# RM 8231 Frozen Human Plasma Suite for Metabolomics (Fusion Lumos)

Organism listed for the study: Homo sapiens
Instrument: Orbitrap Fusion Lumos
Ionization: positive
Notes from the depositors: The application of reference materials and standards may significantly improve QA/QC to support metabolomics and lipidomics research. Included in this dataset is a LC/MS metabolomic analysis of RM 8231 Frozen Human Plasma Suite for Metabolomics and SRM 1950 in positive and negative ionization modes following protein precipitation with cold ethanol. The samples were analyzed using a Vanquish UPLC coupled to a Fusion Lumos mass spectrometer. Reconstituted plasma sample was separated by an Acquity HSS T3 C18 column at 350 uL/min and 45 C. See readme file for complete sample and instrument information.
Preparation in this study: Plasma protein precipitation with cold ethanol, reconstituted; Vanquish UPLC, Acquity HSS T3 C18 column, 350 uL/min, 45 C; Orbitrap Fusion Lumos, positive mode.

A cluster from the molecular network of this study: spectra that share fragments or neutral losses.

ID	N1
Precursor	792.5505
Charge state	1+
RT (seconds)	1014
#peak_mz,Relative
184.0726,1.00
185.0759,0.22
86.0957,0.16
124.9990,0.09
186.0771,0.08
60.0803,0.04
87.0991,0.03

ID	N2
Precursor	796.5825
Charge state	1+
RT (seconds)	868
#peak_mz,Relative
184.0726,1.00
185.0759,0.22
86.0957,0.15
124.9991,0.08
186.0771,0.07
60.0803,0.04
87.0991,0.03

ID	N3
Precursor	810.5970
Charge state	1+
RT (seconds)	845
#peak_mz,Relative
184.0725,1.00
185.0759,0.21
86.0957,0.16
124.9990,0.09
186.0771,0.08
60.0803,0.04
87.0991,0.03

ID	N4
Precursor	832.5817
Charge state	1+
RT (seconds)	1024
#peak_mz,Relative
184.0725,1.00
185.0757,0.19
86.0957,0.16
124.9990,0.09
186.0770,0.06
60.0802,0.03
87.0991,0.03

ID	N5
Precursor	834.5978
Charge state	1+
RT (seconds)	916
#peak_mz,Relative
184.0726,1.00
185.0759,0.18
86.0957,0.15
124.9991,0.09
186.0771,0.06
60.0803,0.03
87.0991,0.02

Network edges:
N5 = N3 +C2 (24.0008)
N3 = N2 +CH2 (14.0145)
N3 = N1 +CH6 (18.0466)
N5 = N4 +H2 (2.0161)

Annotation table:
N3: PC 38:4, C46H84NO8P, [M+H]+; phosphatidylcholine by its class-specific fragments. Only the total of carbons and double bonds is known.
N5: Level 3: PC 40:6 | C48H84NO8P | [M+H]+.
N2: Ion formula C45H83NO8P+; adduct and structure open.
N1: Ion formula C45H79NO8P+; adduct and structure open.
N4: Level 3: PC 40:7 | C48H82NO8P | [M+H]+.
